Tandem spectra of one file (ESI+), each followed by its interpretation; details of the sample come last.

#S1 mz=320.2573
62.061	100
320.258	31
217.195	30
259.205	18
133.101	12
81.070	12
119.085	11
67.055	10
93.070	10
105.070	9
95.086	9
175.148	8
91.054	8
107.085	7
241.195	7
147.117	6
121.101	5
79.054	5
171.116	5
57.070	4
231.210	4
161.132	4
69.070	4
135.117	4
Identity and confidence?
N-acylethanolamine; NAE 18:4; C20H33NO2; [M+H]+. Retention time: 15.9 min.
Annotated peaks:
- m/z 320.258 C20H34NO2+ precursor
- m/z 259.205 C18H27O+ (C2H7NO lost)
- m/z 241.195 C18H25+ (C2H9NO2 lost)
- m/z 231.210 C17H27+ (C3H7NO2 lost)
- m/z 217.195 C16H25+
- m/z 175.148 C13H19+
- m/z 171.116 C13H15+
- m/z 161.132 C12H17+
- m/z 147.117 C11H15+
- m/z 135.117 C10H15+
- m/z 133.101 C10H13+
- m/z 121.101 C9H13+
- m/z 119.085 C9H11+
- m/z 107.085 C8H11+
- m/z 105.070 C8H9+
- m/z 95.086 C7H11+
- m/z 93.070 C7H9+
- m/z 91.054 C7H7+
- m/z 81.070 C6H9+
- m/z 79.054 C6H7+
- m/z 69.070 C5H9+
- m/z 67.055 C5H7+
- m/z 62.061 C2H8NO+
- m/z 57.070 C4H9+

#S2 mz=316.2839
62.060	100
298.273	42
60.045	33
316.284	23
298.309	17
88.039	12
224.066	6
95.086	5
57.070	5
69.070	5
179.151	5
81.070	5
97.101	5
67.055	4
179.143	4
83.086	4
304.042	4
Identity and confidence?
Ion formula C18H38NO3+; adduct and structure open. Retention time: 15.9 min.
Annotated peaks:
- m/z 316.284 C18H38NO3+ precursor
- m/z 298.273 C18H36NO2+ (H2O lost)
- m/z 97.101 C7H13+
- m/z 95.086 C7H11+
- m/z 88.039 C3H6NO2+
- m/z 83.086 C6H11+
- m/z 81.070 C6H9+
- m/z 69.070 C5H9+
- m/z 67.055 C5H7+
- m/z 62.060 C2H8NO+
- m/z 60.045 C2H6NO+
- m/z 57.070 C4H9+

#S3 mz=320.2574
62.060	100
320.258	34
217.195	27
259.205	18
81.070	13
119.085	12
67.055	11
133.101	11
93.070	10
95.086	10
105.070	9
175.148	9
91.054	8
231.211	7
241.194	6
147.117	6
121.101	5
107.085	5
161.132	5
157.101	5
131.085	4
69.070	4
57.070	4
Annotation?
Lipid: NAE 18:4 (C20H33NO2, [M+H]+). Retention time: 15.9 min.
Annotated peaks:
- m/z 320.258 C20H34NO2+ precursor
- m/z 259.205 C18H27O+ (C2H7NO lost)
- m/z 241.194 C18H25+ (C2H9NO2 lost)
- m/z 231.211 C17H27+ (C3H7NO2 lost)
- m/z 217.195 C16H25+
- m/z 175.148 C13H19+
- m/z 161.132 C12H17+
- m/z 157.101 C12H13+
- m/z 147.117 C11H15+
- m/z 133.101 C10H13+
- m/z 131.085 C10H11+
- m/z 121.101 C9H13+
- m/z 119.085 C9H11+
- m/z 107.085 C8H11+
- m/z 105.070 C8H9+
- m/z 95.086 C7H11+
- m/z 93.070 C7H9+
- m/z 91.054 C7H7+
- m/z 81.070 C6H9+
- m/z 69.070 C5H9+
- m/z 67.055 C5H7+
- m/z 62.060 C2H8NO+
- m/z 57.070 C4H9+

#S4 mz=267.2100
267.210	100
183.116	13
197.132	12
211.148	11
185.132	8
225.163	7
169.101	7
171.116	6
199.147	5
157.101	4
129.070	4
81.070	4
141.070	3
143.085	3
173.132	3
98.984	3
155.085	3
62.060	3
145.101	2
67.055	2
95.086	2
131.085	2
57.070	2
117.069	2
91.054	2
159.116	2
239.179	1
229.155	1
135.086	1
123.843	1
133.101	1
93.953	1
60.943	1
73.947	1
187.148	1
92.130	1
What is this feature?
Ion formula C20H27+; adduct and structure open. Retention time: 15.9 min.
Annotated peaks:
- m/z 267.210 C20H27+ precursor
- m/z 239.179 C18H23+ (C2H4 lost)
- m/z 225.163 C17H21+ (C3H6 lost)
- m/z 211.148 C16H19+ (C4H8 lost)
- m/z 199.147 C15H19+ (C5H8 lost)
- m/z 197.132 C15H17+ (C5H10 lost)
- m/z 187.148 C14H19+ (C6H8 lost)
- m/z 185.132 C14H17+ (C6H10 lost)
- m/z 183.116 C14H15+ (C6H12 lost)
- m/z 173.132 C13H17+ (C7H10 lost)
- m/z 171.116 C13H15+ (C7H12 lost)
- m/z 169.101 C13H13+ (C7H14 lost)
- m/z 159.116 C12H15+
- m/z 157.101 C12H13+
- m/z 155.085 C12H11+
- m/z 145.101 C11H13+
- m/z 143.085 C11H11+
- m/z 141.070 C11H9+
- m/z 133.101 C10H13+
- m/z 131.085 C10H11+
- m/z 129.070 C10H9+
- m/z 117.069 C9H9+
- m/z 95.086 C7H11+
- m/z 91.054 C7H7+
- m/z 81.070 C6H9+
- m/z 67.055 C5H7+
- m/z 57.070 C4H9+

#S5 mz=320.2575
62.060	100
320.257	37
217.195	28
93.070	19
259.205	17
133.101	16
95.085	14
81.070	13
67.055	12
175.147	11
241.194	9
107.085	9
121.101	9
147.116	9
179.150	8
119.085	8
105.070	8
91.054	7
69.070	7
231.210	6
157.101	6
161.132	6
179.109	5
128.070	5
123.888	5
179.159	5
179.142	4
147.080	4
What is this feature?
[M+H]+ of NAE 18:4, C20H33NO2 (rule-based lipid annotation). The chain is known only by its carbons and double bonds. Retention time: 15.9 min.
Annotated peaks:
- m/z 320.257 C20H34NO2+ precursor
- m/z 259.205 C18H27O+ (C2H7NO lost)
- m/z 241.194 C18H25+ (C2H9NO2 lost)
- m/z 231.210 C17H27+ (C3H7NO2 lost)
- m/z 217.195 C16H25+
- m/z 179.142 C12H19O+
- m/z 175.147 C13H19+
- m/z 161.132 C12H17+
- m/z 157.101 C12H13+
- m/z 147.116 C11H15+
- m/z 147.080 C10H11O+
- m/z 133.101 C10H13+
- m/z 128.070 C6H10NO2+
- m/z 121.101 C9H13+
- m/z 119.085 C9H11+
- m/z 107.085 C8H11+
- m/z 105.070 C8H9+
- m/z 95.085 C7H11+
- m/z 93.070 C7H9+
- m/z 91.054 C7H7+
- m/z 81.070 C6H9+
- m/z 69.070 C5H9+
- m/z 67.055 C5H7+
- m/z 62.060 C2H8NO+

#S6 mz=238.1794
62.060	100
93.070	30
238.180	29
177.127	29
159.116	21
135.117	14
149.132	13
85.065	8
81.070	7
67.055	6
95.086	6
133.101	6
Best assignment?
[M+H]+ of NAE 12:3, C14H23NO2 (rule-based lipid annotation). Double-bond position and branching are not determined. Retention time: 15.9 min.
Annotated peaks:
- m/z 238.180 C14H24NO2+ precursor
- m/z 177.127 C12H17O+ (C2H7NO lost)
- m/z 159.116 C12H15+ (C2H9NO2 lost)
- m/z 149.132 C11H17+ (C3H7NO2 lost)
- m/z 135.117 C10H15+
- m/z 133.101 C10H13+
- m/z 95.086 C7H11+
- m/z 93.070 C7H9+
- m/z 85.065 C5H9O+
- m/z 81.070 C6H9+
- m/z 67.055 C5H7+
- m/z 62.060 C2H8NO+

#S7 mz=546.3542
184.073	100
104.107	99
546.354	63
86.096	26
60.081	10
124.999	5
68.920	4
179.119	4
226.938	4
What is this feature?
lysophosphatidylcholine; LPC 20:3; C28H52NO7P; [M+H]+. Retention time: 15.9 min.
Annotated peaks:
- m/z 546.354 C28H53NO7P+ precursor
- m/z 184.073 C5H15NO4P+
- m/z 124.999 C2H6O4P+
- m/z 104.107 C5H14NO+
- m/z 86.096 C5H12N+
- m/z 60.081 C3H10N+

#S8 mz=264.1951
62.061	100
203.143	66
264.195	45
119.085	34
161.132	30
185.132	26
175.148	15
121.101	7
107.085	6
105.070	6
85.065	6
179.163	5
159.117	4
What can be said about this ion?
Lipid: NAE 14:4 (C16H25NO2, [M+H]+). Retention time: 15.9 min.
Annotated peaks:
- m/z 264.195 C16H26NO2+ precursor
- m/z 203.143 C14H19O+ (C2H7NO lost)
- m/z 185.132 C14H17+ (C2H9NO2 lost)
- m/z 175.148 C13H19+ (C3H7NO2 lost)
- m/z 161.132 C12H17+
- m/z 159.117 C12H15+
- m/z 121.101 C9H13+
- m/z 119.085 C9H11+
- m/z 107.085 C8H11+
- m/z 105.070 C8H9+
- m/z 85.065 C5H9O+
- m/z 62.061 C2H8NO+

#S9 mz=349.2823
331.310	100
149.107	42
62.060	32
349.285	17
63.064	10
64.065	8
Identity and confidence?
Unassigned. Retention time: 15.9 min.

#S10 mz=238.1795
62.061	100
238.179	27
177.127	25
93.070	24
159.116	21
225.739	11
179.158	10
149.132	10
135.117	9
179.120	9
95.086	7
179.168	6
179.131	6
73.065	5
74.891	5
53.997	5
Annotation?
Level 3: NAE 12:3 | C14H23NO2 | [M+H]+. Retention time: 16.0 min.
Annotated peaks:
- m/z 238.179 C14H24NO2+ precursor
- m/z 177.127 C12H17O+ (C2H7NO lost)
- m/z 159.116 C12H15+ (C2H9NO2 lost)
- m/z 149.132 C11H17+ (C3H7NO2 lost)
- m/z 135.117 C10H15+
- m/z 95.086 C7H11+
- m/z 93.070 C7H9+
- m/z 73.065 C4H9O+
- m/z 62.061 C2H8NO+
- m/z 53.997 C2NO+

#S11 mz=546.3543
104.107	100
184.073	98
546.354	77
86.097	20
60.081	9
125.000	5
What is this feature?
lysophosphatidylcholine; LPC 20:3; C28H52NO7P; [M+H]+. Retention time: 16.0 min.
Annotated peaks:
- m/z 546.354 C28H53NO7P+ precursor
- m/z 184.073 C5H15NO4P+
- m/z 125.000 C2H6O4P+
- m/z 104.107 C5H14NO+
- m/z 86.097 C5H12N+
- m/z 60.081 C3H10N+

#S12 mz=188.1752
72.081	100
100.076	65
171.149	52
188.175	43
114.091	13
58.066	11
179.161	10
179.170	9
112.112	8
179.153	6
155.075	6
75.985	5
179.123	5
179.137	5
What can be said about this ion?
Neutral formula C9H21N3O ([M+H]+); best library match N1-Acetylspermidine, SMILES CC(=O)NCCCNCCCCN. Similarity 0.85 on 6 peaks. Retention time: 16.0 min.
Annotated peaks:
- m/z 188.175 C9H22N3O+ precursor
- m/z 171.149 C9H19N2O+ (NH3 lost)
- m/z 114.091 C6H12NO+ (C3H10N2 lost)
- m/z 112.112 C7H14N+ (C2H8N2O lost)
- m/z 100.076 C5H10NO+ (piece *CCCNC(C)=O)
- m/z 72.081 C4H10N+ (piece *CCCCN)
- m/z 58.066 C3H8N+

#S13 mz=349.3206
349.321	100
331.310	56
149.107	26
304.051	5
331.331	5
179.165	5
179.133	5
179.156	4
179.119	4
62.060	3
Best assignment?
Ion formula C22H41N2O+; adduct and structure open. Retention time: 16.0 min.
Annotated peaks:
- m/z 349.321 C22H41N2O+ precursor
- m/z 331.310 C22H39N2+ (H2O lost)
- m/z 149.107 C9H13N2+
- m/z 62.060 C2H8NO+

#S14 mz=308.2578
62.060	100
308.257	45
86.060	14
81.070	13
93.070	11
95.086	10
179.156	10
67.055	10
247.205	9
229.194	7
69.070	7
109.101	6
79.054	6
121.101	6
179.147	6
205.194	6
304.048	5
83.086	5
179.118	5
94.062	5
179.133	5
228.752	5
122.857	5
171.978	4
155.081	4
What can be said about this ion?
[M+H]+ of NAE 17:3, C19H33NO2 (rule-based lipid annotation). Retention time: 16.0 min.
Annotated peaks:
- m/z 308.257 C19H34NO2+ precursor
- m/z 247.205 C17H27O+ (C2H7NO lost)
- m/z 229.194 C17H25+ (C2H9NO2 lost)
- m/z 205.194 C15H25+
- m/z 121.101 C9H13+
- m/z 109.101 C8H13+
- m/z 95.086 C7H11+
- m/z 93.070 C7H9+
- m/z 86.060 C4H8NO+
- m/z 83.086 C6H11+
- m/z 81.070 C6H9+
- m/z 79.054 C6H7+
- m/z 69.070 C5H9+
- m/z 67.055 C5H7+
- m/z 62.060 C2H8NO+

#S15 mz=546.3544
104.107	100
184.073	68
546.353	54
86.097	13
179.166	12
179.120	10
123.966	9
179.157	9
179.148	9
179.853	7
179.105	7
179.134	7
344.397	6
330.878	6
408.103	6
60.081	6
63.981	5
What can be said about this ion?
LPC 20:3, C28H52NO7P, [M+H]+; lysophosphatidylcholine by its class-specific fragments. Retention time: 16.1 min.
Annotated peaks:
- m/z 546.353 C28H53NO7P+ precursor
- m/z 184.073 C5H15NO4P+
- m/z 104.107 C5H14NO+
- m/z 86.097 C5H12N+
- m/z 60.081 C3H10N+

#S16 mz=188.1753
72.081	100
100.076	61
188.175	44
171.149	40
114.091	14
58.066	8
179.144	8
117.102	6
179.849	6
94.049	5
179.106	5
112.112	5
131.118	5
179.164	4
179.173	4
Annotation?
[M+H]+, C9H21N3O, CC(=O)NCCCNCCCCN, N1-Acetylspermidine [level 2]. Compound class: Carboximidic acids and derivatives. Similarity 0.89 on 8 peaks. Retention time: 16.1 min.
Annotated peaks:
- m/z 188.175 C9H22N3O+ precursor
- m/z 171.149 C9H19N2O+ (NH3 lost)
- m/z 131.118 C6H15N2O+ (piece *CNCCCNC(C)=O)
- m/z 117.102 C5H13N2O+ (piece *NCCCNC(C)=O)
- m/z 114.091 C6H12NO+ (C3H10N2 lost)
- m/z 112.112 C7H14N+ (C2H8N2O lost)
- m/z 100.076 C5H10NO+ (piece *CCCNC(C)=O)
- m/z 72.081 C4H10N+ (piece *CCCCN)
- m/z 58.066 C3H8N+

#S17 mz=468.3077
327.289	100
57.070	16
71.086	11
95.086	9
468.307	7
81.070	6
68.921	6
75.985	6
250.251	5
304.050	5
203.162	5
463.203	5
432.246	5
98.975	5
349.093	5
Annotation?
Level 3: LPE 17:0 | C22H46NO7P | [M+H]+. Retention time: 16.1 min.
Annotated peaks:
- m/z 468.307 C22H47NO7P+ precursor
- m/z 327.289 C20H39O3+
- m/z 95.086 C7H11+
- m/z 81.070 C6H9+
- m/z 71.086 C5H11+
- m/z 57.070 C4H9+

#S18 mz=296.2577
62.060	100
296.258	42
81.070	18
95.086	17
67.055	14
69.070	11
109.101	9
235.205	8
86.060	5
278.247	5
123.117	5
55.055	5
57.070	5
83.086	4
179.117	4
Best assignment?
Fragments are those of a N-acylethanolamine. Mass fits NAE 16:2, C18H33NO2, as [M+H]+. Retention time: 16.1 min.
Annotated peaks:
- m/z 296.258 C18H34NO2+ precursor
- m/z 278.247 C18H32NO+ (H2O lost)
- m/z 235.205 C16H27O+ (C2H7NO lost)
- m/z 123.117 C9H15+
- m/z 109.101 C8H13+
- m/z 95.086 C7H11+
- m/z 86.060 C4H8NO+
- m/z 83.086 C6H11+
- m/z 81.070 C6H9+
- m/z 69.070 C5H9+
- m/z 67.055 C5H7+
- m/z 62.060 C2H8NO+
- m/z 57.070 C4H9+
- m/z 55.055 C4H7+

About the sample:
Run type: pooled QC
Method: positive ionization, MS/MS, C18 HPLC-HRMS
Data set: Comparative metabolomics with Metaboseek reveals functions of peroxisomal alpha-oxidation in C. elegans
Tags: metabolomics, C. elegans, alpha-oxidation, beta-oxidation, peroxisome, comparative
Accession: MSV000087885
